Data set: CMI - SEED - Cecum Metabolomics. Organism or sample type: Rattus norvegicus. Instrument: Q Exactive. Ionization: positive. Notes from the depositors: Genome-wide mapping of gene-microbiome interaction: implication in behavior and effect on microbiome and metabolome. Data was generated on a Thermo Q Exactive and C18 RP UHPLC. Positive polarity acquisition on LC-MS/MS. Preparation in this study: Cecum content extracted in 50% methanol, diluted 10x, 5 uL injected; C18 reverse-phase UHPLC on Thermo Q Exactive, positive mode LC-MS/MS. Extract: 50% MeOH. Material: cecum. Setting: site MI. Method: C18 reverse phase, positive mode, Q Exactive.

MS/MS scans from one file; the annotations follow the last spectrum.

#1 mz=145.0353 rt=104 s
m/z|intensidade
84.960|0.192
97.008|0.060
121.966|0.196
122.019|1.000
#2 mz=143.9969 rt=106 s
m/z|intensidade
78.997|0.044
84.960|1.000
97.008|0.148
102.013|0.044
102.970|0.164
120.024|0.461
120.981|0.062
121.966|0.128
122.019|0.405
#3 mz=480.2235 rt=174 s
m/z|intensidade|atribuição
81.062|0.053|
84.081|0.074|
86.097|0.099|
93.034|0.128|C6H5O+
115.105|0.059|
121.065|0.095|C8H9O+
136.076|0.064|
149.060|0.312|C9H9O2+
177.055|0.404|C10H9O3+
181.086|0.243|C10H13O3+
199.073|0.066|
208.952|0.060|
209.081|1.000|C11H13O4+
210.085|0.097|
383.329|0.072|
#4 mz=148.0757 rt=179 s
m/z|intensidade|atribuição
53.927|0.017|
84.044|0.101|C4H6NO+ (C5H4 lost)
84.081|0.026|
88.952|0.018|
89.940|0.020|
91.054|0.029|C7H7+ (C2H3NO lost)
93.070|0.023|C7H9+ (C2HNO lost)
97.008|0.021|
105.070|0.027|C8H9+ (HNCO lost)
106.065|0.147|C7H8N+ (C2H2O lost)
107.951|0.022|
119.086|0.029|
123.964|0.029|
124.015|0.021|
125.961|0.025|
130.065|0.070|C9H8N+ (H2O lost)
130.966|0.081|
148.076|1.000|C9H10NO+ precursor
#5 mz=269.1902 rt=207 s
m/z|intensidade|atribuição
67.055|0.028|C5H7+
81.070|0.041|C6H9+ (C13H16O lost)
85.065|0.109|C5H9O+ (C14H16 lost)
95.086|0.048|C7H11+ (C12H14O lost)
98.938|0.028|
105.070|0.164|C8H9+ (C11H16O lost)
107.085|0.037|C8H11+ (C11H14O lost)
119.086|0.050|C9H11+ (C10H14O lost)
121.102|0.044|C9H13+ (C10H12O lost)
127.054|0.028|C10H7+ (C9H18O lost)
133.102|0.041|
145.101|0.065|C11H13+ (C8H12O lost)
147.117|0.055|C11H15+ (C8H10O lost)
155.086|0.030|C12H11+ (C7H14O lost)
157.102|0.041|C12H13+ (C7H12O lost)
159.081|0.028|C11H11O+ (C8H14 lost)
161.096|0.037|C11H13O+ (C8H12 lost)
171.117|0.038|C13H15+ (C6H10O lost)
185.132|0.027|C14H17+ (C5H8O lost)
187.113|0.049|
195.117|0.040|C15H15+ (C4H10O lost)
251.180|0.132|C19H23+ (H2O lost)
264.036|0.029|
269.190|1.000|C19H25O+ precursor
#6 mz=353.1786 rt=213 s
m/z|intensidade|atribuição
79.054|0.056|C6H7+
81.070|0.357|C6H9+
93.070|0.051|C7H9+
105.069|0.068|C8H9+
107.086|0.252|C8H11+
121.101|0.053|C9H13+
133.101|0.060|C10H13+
135.116|0.051|C10H15+
137.060|0.064|C8H9O2+
137.132|0.042|C10H17+
145.102|0.049|C11H13+
147.117|0.206|C11H15+
159.117|0.069|C12H15+ (C7H14O4S lost)
161.133|0.177|C12H17+ (C7H12O4S lost)
173.132|0.077|C13H17+ (C6H12O4S lost)
199.147|0.050|
255.211|1.000|C19H27+ (H2O4S lost)
256.216|0.057|
353.179|0.231|C19H29O4S+ precursor
#7 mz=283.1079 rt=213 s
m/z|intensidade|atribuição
121.065|0.226|C8H9O+ (C8H6N2O2 lost)
147.044|0.564|C9H7O2+ (C7H8N2O lost)
212.096|0.049|
213.103|0.095|C13H13N2O+ (C3H2O2 lost)
226.074|0.315|C13H10N2O2+•
229.098|0.268|
235.107|0.041|
235.134|0.048|
240.090|0.159|C14H12N2O2+•
241.097|1.000|C14H13N2O2+ (C2H2O lost)
242.101|0.057|
255.113|0.099|C15H15N2O2+ (CO lost)
283.107|0.277|C16H15N2O3+ precursor
#8 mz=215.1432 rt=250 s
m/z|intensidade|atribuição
74.097|0.051|
84.960|0.071|
85.065|0.146|C5H9O+ (C10H10 lost)
115.849|0.041|
142.078|0.058|
145.100|0.049|
157.026|0.053|
157.101|1.000|C12H13+ (C3H6O lost)
158.105|0.055|
197.132|0.051|C15H17+ (H2O lost)
215.143|0.171|C15H19O+ precursor
#9 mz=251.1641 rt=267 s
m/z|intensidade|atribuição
67.055|0.025|C5H7+ (C10H16O3 lost)
69.070|0.021|C5H9+ (C10H14O3 lost)
76.890|0.013|
79.054|0.020|C6H7+ (C9H16O3 lost)
81.070|0.125|C6H9+ (C9H14O3 lost)
91.054|0.034|C7H7+ (C8H16O3 lost)
93.070|0.108|C7H9+ (C8H14O3 lost)
95.085|0.080|C7H11+ (C8H12O3 lost)
107.086|0.146|C8H11+ (C7H12O3 lost)
109.101|0.030|C8H13+ (C7H10O3 lost)
111.081|0.025|C7H11O+ (C8H12O2 lost)
112.060|0.016|
113.096|0.019|
119.085|0.023|C9H11+ (C6H12O3 lost)
121.101|0.122|C9H13+ (C6H10O3 lost)
122.105|0.024|
123.080|0.030|C8H11O+ (C7H12O2 lost)
125.096|0.215|C8H13O+ (C7H10O2 lost)
131.085|0.130|C10H11+ (C5H12O3 lost)
135.080|0.025|C9H11O+ (C6H12O2 lost)
139.976|0.016|
145.101|0.068|C11H13+ (C4H10O3 lost)
147.116|0.098|C11H15+ (C4H8O3 lost)
149.096|0.078|C10H13O+ (C5H10O2 lost)
153.091|0.022|C9H13O2+ (C6H10O lost)
163.147|0.033|
177.090|0.045|
177.164|0.022|C13H21+ (C2H2O3 lost)
187.148|0.263|C14H19+ (CH2O2 + H2O lost)
188.151|0.023|
195.117|0.024|
205.159|0.333|C14H21O+ (CH2O2 lost)
206.162|0.026|
233.154|0.189|C15H21O2+ (H2O lost)
251.164|1.000|C15H23O3+ precursor
#10 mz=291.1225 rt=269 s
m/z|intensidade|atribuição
57.011|0.054|
145.182|0.061|
166.087|0.091|
189.056|0.088|
197.081|0.149|C10H13O4+ (C6H6O lost)
199.076|0.129|C13H11O2+ (C3H8O3 lost)
211.061|0.097|C10H11O5+ (C6H8 lost)
227.072|0.073|
231.103|0.405|
232.106|0.060|
241.087|0.091|C15H13O3+ (CH6O2 lost)
259.096|0.912|C15H15O4+ (CH4O lost)
263.128|0.146|C15H19O4+ (CO lost)
264.036|0.055|
272.952|0.060|
273.113|0.091|C16H17O4+ (H2O lost)
273.700|0.080|
291.123|1.000|C16H19O5+ precursor
#11 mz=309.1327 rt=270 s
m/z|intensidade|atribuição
81.070|0.421|C6H9+
93.070|0.157|C7H9+
95.085|0.452|C7H11+
105.070|0.326|C8H9+
107.086|0.150|C8H11+
109.101|0.408|C8H13+
119.086|0.146|C9H11+ (C7H10O6 lost)
121.101|0.149|C9H13+ (C7H8O6 lost)
131.085|0.318|C10H11+ (C6H10O6 lost)
135.117|0.205|C10H15+ (C6H6O6 lost)
145.101|0.368|C11H13+ (C5H8O6 lost)
147.117|0.483|C11H15+ (C5H6O6 lost)
149.133|0.317|C11H17+ (C5H4O6 lost)
157.102|0.158|C12H13+ (C4H8O6 lost)
159.117|0.993|C12H15+ (C4H6O6 lost)
161.132|0.793|C12H17+ (C4H4O6 lost)
171.117|0.136|C13H15+ (C3H6O6 lost)
173.133|0.304|C13H17+ (C3H4O6 lost)
175.148|0.120|C13H19+ (C3H2O6 lost)
185.132|0.478|C14H17+ (C2H4O6 lost)
187.148|0.166|C14H19+ (C2H2O6 lost)
195.066|0.130|
197.080|0.362|C10H13O4+ (C6H8O2 lost)
199.074|0.301|
199.148|1.000|
201.163|0.502|
203.105|0.169|
211.059|0.126|C10H11O5+ (C6H10O lost)
213.164|0.682|
217.086|0.433|C13H13O3+ (C3H8O3 lost)
227.179|0.162|
231.102|0.675|C14H15O3+ (C2H6O3 lost)
253.194|0.389|
259.097|0.395|C15H15O4+ (CH6O2 lost)
263.128|0.204|C15H19O4+ (CH2O2 lost)
291.122|0.483|C16H19O5+ (H2O lost)
#12 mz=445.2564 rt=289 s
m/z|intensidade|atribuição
65.089|0.040|
75.027|0.232|
178.140|0.042|
427.245|1.000|C24H36NaO5+ (H2O lost)
428.250|0.093|
436.066|0.044|
445.254|0.424|C24H38NaO6+ precursor

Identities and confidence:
1 (145.0353): Unassigned.
2 (143.9969): Not annotated.
3 (480.2235): Likely formula C24H30O9 ([M+NH4]+, ion C24H34NO9+).
4 (148.0757): Composition C9H10NO+; not identified further.
Candidates for C9H9NO [M+H]+, with the chance of each: O=C1CCc2ccccc2N1, p=0.38; 2,3-dihydro-1H-quinolin-4-one, O=C1CCNc2ccccc21, p=0.05; other, p=0.57
5 (269.1902): Composition C19H25O+; not identified further.
Candidates, with the chance of each: CC12CCC3C(CC=C4CC(O)CCC43C)C1=CCC2=O as [M+H-H2O]+, p=0.13; CC1=C2CCC3C(CC(=O)C4CC(=O)CCC43C)C2CC1 as [M+H-H2O]+, p=0.03; CC12CCC3C(CC(O)C4CC=CCC43C)C1C=CC2=O as [M+H-H2O]+, p=0.03; O=C1CCC2=C3C=CC4CCCC4C3CC3(CC3)C2C1 as [M+H]+, p=0.03; other, p=0.78
6 (353.1786): Composition C19H29O4S+; not identified further. Class: Steroids and steroid derivatives.
Candidates, with the chance of each: 4-androsten-3beta,17beta-diol 17-sulfate, CC12CCC(O)C=C1CCC1C2CCC2(C)C(OS(=O)(=O)O)CCC12 as [M+H-H2O]+, p=0.18; CC12C=CCC1C1CC=C3CC(OS(=O)(=O)O)CCC3(C)C1CC2 as [M+H]+, p=0.13; epiandrosterone sulfate, CC12CCC3C(CCC4CC(OS(=O)(=O)O)CCC43C)C1CCC2=O as [M+H-H2O]+, p=0.09; CC12CCC3C(CC=C4CC(S(=O)(=O)O)CCC43C)C1CCC2=O as [M+H]+, p=0.04; other, p=0.56
7 (283.1079): Ion formula probably C16H15N2O3+. This ion alone may not settle the call.
8 (215.1432): Composition C15H19O+; not identified further.
9 (251.1641): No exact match. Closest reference: parthenolide, C=C1C(=O)OC2C1CCC(C)=CCCC1(C)OC21 ([M+H]+ 249.1485), shifted by +2.0157 (+H2). (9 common, 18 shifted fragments) That gives C15H22O3 ([M+H]+). The link is tentative.
10 (291.1225): Composition C16H19O5+; not identified further.
11 (309.1327): Composition C16H21O6+; not identified further.
Candidates for C16H20O6 [M+H]+, with the chance of each: COC1=C(OC)C(=O)C(CC=C(C)CCC(=O)O)=C(C)C1=O, p=0.09; COc1c(O)c(C)c(C=CC2(C)CCC(=O)O2)c(O)c1OC, p=0.05; other, p=0.86
12 (445.2564): Likely formula C24H38O6 ([M+Na]+, ion C24H38NaO6+).
